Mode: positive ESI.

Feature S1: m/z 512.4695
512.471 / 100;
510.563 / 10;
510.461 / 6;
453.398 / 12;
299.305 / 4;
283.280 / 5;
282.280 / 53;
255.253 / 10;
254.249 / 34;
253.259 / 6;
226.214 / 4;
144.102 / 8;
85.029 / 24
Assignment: acylcarnitine; CAR 24:0; C31H61NO4; [M+H]+. Branching and the place of the chain on the backbone are not determined. Eluted at 11.2 min.
Fragment ions: 512.471 precursor; 453.398 C28H53O4+ loss of C3H9N; 282.280 C18H36NO+; 254.249 C16H32NO+; 144.102 C7H14NO2+; 85.029 C4H5O2+

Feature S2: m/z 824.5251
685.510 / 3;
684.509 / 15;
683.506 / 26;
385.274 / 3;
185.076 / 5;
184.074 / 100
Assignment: The ion is best explained as C48H75NO8P+. Eluted at 10.0 min.
Fragment ions: 683.506 C46H67O4+

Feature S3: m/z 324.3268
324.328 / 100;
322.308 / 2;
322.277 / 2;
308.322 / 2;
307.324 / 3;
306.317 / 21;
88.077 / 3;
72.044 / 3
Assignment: C21H42NO+; most likely C21H41NO as [M+H]+. No structure assigned. Estimated probability 0.74. Eluted at 9.6 min.
Fragment ions: 324.328 precursor; 306.317 C21H40N+ loss of H2O; 88.077 C4H10NO+; 72.044 C3H6NO+

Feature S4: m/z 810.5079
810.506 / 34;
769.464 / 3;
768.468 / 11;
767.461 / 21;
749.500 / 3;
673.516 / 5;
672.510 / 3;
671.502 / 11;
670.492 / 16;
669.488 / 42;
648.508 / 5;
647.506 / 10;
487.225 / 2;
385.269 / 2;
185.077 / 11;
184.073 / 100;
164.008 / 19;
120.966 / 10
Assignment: Composition C45H74NNaO8P+; not identified further. Estimated probability 0.95. Eluted at 10.3 min.
Fragment ions: 810.506 precursor; 768.468 C43H70NaO8P+•; 767.461 C43H69NaO8P+ loss of C2H5N; 673.516 C43H70NaO4+; 164.008 C2H8NNaO4P+

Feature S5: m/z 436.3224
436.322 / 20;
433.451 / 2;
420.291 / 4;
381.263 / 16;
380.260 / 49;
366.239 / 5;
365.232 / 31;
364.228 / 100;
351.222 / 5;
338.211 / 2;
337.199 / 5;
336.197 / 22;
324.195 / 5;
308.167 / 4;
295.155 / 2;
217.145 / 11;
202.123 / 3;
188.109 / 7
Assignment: No confident match or formula. Eluted at 9.9 min.

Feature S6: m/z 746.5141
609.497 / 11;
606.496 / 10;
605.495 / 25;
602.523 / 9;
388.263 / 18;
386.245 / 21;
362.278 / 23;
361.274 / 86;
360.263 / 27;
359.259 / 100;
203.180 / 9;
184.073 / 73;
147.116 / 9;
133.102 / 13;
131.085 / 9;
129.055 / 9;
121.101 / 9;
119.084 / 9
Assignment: Composition C43H73NO7P+; not identified further. Class: Glycerophospholipids. Estimated probability 0.99. Eluted at 10.2 min.
Fragment ions: 605.495 C41H65O3+; 386.245 C20H37NO4P+; 361.274 C23H37O3+; 359.259 C23H35O3+; 203.180 C15H23+; 147.116 C11H15+; 133.102 C10H13+; 131.085 C10H11+; 129.055 C6H9O3+; 121.101 C9H13+

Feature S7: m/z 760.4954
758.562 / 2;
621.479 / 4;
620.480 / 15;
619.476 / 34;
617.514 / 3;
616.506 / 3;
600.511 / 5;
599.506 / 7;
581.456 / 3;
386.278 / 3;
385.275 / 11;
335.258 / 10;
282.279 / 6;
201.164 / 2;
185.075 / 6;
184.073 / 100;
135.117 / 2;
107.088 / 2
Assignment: Composition C43H71NO8P+; not identified further. Estimated probability 0.99. Eluted at 9.7 min.
Fragment ions: 619.476 C41H63O4+; 599.506 C39H67O4+; 385.275 C25H37O3+; 335.258 C21H35O3+; 282.279 C18H36NO+

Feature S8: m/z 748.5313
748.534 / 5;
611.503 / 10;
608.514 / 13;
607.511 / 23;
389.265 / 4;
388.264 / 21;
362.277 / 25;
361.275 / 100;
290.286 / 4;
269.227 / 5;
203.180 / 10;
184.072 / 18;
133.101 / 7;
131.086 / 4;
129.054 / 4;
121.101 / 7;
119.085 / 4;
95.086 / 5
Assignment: Composition C43H75NO7P+; not identified further. Estimated probability 1.00. Eluted at 11.0 min.
Fragment ions: 748.534 precursor; 607.511 C41H67O3+; 361.275 C23H37O3+; 290.286 C20H36N+; 269.227 C20H29+; 203.180 C15H23+; 133.101 C10H13+; 131.086 C10H11+; 129.054 C6H9O3+; 121.101 C9H13+; 95.086 C7H11+

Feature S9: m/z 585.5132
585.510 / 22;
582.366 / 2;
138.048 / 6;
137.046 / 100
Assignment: Unknown. Eluted at 11.3 min.

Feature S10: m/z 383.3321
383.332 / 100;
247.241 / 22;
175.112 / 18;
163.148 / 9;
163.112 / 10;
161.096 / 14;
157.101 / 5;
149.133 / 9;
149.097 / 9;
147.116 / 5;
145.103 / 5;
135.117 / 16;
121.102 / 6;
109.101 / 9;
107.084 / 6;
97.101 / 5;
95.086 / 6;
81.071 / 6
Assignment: Composition C27H43O+; not identified further. Class: Steroids and steroid derivatives. Estimated probability 1.00. Eluted at 10.6 min.
Fragment ions: 383.332 precursor; 247.241 C18H31+; 175.112 C12H15O+; 163.148 C12H19+; 163.112 C11H15O+; 161.096 C11H13O+; 157.101 C12H13+; 149.133 C11H17+; 149.097 C10H13O+; 147.116 C11H15+; 135.117 C10H15+; 121.102 C9H13+; 109.101 C8H13+; 97.101 C7H13+; 95.086 C7H11+; 81.071 C6H9+

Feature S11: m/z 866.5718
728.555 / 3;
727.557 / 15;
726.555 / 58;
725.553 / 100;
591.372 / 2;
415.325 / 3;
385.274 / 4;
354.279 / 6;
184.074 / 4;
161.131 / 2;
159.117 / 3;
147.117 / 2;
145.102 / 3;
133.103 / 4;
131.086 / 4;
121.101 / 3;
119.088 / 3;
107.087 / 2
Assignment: Lipid: PE 46:11 (C51H80NO8P, [M+H]+). Eluted at 10.9 min.
Fragment ions: 725.553 C49H73O4+

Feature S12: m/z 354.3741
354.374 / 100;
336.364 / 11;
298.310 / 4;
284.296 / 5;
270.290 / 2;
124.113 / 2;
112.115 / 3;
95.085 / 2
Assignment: C23H48NO+; most likely C23H47NO as [M+H]+. No structure assigned. Estimated probability 0.91. Eluted at 11.0 min.
Fragment ions: 354.374 precursor; 336.364 C23H46N+ loss of H2O; 298.310 C19H40NO+ loss of C4H8; 284.296 C18H38NO+ loss of C5H10; 124.113 C8H14N+; 95.085 C7H11+

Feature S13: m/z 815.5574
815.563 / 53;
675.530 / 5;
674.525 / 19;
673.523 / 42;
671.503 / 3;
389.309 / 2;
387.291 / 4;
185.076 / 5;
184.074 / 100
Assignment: No annotation. Eluted at 10.4 min.

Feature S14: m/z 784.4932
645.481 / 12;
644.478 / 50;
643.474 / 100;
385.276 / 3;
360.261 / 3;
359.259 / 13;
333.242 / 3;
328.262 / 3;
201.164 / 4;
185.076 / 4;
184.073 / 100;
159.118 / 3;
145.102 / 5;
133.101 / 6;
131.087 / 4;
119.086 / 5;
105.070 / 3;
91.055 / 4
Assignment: Composition C45H71NO8P+; not identified further. Estimated probability 0.95. Eluted at 9.6 min.
Fragment ions: 643.474 C43H63O4+; 359.259 C23H35O3+; 145.102 C11H13+; 133.101 C10H13+; 119.086 C9H11+; 91.055 C7H7+

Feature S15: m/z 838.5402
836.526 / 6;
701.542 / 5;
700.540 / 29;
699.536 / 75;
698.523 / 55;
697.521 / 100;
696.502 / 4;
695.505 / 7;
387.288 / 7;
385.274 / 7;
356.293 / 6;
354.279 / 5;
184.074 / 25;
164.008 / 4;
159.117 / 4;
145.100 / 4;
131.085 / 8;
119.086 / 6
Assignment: Composition C49H77NO8P+; not identified further. Estimated probability 0.98. Eluted at 10.4 min.
Fragment ions: 699.536 C47H71O4+; 697.521 C47H69O4+; 387.288 C25H39O3+; 356.293 C24H38NO+; 131.085 C10H11+; 119.086 C9H11+

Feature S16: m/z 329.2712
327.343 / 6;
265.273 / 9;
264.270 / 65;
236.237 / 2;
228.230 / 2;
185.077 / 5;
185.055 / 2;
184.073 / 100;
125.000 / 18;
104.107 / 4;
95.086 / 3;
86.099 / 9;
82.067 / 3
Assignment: No annotation. Eluted at 9.7 min.

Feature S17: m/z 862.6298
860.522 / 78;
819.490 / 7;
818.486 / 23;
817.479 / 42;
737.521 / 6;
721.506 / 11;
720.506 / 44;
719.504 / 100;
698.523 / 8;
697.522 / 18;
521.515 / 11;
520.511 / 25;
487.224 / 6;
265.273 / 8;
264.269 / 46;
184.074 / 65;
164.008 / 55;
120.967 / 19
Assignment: Level 3: PC 42:6 | C50H88NO8P | [M+H]+. Eluted at 10.1 min.
Fragment ions: 719.504 C42H72O7P+; 520.511 C34H66NO2+; 264.269 C18H34N+

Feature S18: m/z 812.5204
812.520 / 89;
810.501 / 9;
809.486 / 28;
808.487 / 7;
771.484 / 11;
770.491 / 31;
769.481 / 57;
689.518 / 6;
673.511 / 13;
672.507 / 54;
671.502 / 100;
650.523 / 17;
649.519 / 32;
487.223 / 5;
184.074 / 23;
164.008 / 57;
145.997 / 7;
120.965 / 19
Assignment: Composition C45H76NNaO8P+; not identified further. Class: Glycerophospholipids. Estimated probability 0.94. Eluted at 11.3 min.
Fragment ions: 812.520 precursor; 770.491 C43H72NaO8P+•; 769.481 C43H71NaO8P+ loss of C2H5N; 671.502 C43H68NaO4+; 164.008 C2H8NNaO4P+; 145.997 C2H6NNaO3P+

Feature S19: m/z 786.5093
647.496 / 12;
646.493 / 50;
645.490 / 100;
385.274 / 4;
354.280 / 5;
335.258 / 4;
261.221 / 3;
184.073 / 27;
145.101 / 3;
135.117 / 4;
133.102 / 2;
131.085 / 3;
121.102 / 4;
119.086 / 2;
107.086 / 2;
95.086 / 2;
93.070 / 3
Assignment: Composition C45H73NO8P+; not identified further. Estimated probability 0.97. Eluted at 9.9 min.
Fragment ions: 645.490 C43H65O4+; 354.280 C24H36NO+

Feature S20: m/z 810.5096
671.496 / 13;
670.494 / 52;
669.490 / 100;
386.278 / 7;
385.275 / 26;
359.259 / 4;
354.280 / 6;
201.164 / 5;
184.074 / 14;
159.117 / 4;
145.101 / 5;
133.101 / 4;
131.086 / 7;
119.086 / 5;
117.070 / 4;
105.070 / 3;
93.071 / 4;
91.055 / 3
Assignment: Composition C47H73NO8P+; not identified further. Estimated probability 0.97. Eluted at 9.8 min.
Fragment ions: 669.490 C45H65O4+; 385.275 C25H37O3+; 354.280 C24H36NO+; 201.164 C15H21+; 145.101 C11H13+; 131.086 C10H11+; 119.086 C9H11+; 117.070 C9H9+

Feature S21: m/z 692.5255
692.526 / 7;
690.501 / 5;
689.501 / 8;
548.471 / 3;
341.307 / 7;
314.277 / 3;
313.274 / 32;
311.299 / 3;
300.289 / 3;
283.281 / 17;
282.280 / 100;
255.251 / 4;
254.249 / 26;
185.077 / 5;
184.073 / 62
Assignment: phosphatidylcholine; PC 29:0; C37H74NO8P; [M+H]+. Sum composition; the individual chains are not resolved. Eluted at 10.3 min.
Fragment ions: 692.526 precursor; 341.307 C21H41O3+; 313.274 C19H37O3+; 282.280 C18H36NO+; 254.249 C16H32NO+

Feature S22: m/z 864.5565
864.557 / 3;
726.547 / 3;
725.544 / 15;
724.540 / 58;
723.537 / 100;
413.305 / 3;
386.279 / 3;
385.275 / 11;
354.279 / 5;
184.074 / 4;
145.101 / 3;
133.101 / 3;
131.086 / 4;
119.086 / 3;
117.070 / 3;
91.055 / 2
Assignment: [M+H]+ of PE 46:12, C51H78NO8P (rule-based lipid annotation). Eluted at 10.3 min.
Fragment ions: 864.557 precursor; 723.537 C49H71O4+; 385.275 C25H37O3+; 131.086 C10H11+

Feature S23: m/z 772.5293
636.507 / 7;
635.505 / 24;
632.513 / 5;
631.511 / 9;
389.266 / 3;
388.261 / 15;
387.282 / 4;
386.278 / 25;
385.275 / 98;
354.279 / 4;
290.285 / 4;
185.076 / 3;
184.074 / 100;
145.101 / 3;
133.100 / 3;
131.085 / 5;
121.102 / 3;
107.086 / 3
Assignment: Composition C45H75NO7P+; not identified further. Estimated probability 0.97. Eluted at 10.6 min.
Fragment ions: 631.511 C43H67O3+; 385.275 C25H37O3+; 131.085 C10H11+

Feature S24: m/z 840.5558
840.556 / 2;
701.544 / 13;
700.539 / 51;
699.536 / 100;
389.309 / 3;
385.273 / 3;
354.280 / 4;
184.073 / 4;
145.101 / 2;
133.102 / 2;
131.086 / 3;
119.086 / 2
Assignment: Lipid: PE 44:10 (C49H78NO8P, [M+H]+). Eluted at 10.7 min.
Fragment ions: 840.556 precursor; 699.536 C47H71O4+

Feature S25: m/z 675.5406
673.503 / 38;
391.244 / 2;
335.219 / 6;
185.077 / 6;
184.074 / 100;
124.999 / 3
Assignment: C37H76N2O6P+; most likely C37H75N2O6P as [M+H]+. No structure assigned. Estimated probability 0.98. Eluted at 10.4 min.

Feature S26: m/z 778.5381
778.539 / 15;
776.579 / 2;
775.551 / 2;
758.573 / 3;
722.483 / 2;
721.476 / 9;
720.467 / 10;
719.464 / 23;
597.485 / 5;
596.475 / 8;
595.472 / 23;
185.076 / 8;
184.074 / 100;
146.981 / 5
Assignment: [M+H]+ of PC 36:6, C44H76NO8P. Estimated probability 0.97. Eluted at 10.1 min.
Fragment ions: 778.539 precursor; 719.464 C41H68O8P+ loss of C3H9N

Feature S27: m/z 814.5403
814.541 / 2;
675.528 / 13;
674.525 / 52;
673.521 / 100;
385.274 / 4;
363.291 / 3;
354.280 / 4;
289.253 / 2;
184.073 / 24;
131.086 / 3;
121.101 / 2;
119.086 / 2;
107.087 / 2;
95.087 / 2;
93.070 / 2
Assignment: Composition C47H77NO8P+; not identified further. Estimated probability 0.99. Eluted at 10.4 min.
Fragment ions: 814.541 precursor; 673.521 C45H69O4+; 354.280 C24H36NO+

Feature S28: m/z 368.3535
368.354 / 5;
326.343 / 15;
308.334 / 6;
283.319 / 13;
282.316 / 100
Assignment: Composition C23H46NO2+; not identified further. Estimated probability 0.99. Eluted at 10.5 min.
Fragment ions: 368.354 precursor; 326.343 C21H44NO+ loss of C2H2O; 282.316 C19H40N+ loss of C4H6O2

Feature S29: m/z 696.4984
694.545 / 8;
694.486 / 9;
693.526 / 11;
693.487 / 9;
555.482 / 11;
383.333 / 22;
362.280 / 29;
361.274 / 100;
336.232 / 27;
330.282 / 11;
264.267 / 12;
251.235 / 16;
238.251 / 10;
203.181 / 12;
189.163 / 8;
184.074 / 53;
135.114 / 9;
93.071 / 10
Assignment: Composition C39H71NO7P+; not identified further. Class: Glycerophospholipids. Estimated probability 0.96. Eluted at 10.6 min.
Fragment ions: 383.333 C27H43O+; 361.274 C23H37O3+; 330.282 C22H36NO+; 264.267 C18H34N+; 251.235 C17H31O+; 189.163 C14H21+

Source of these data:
Source given for the study: food metagenome
MS platform: maXis
Sample metadata: method: C18 reverse phase UHPLC, ESI positive, Bruker maXis impact HD; material: Trout_raw; extract: ethanol-water (19:1); setting: solid material, frozen
Study: GFOP - Food - Beverage - Data set 1
Keywords: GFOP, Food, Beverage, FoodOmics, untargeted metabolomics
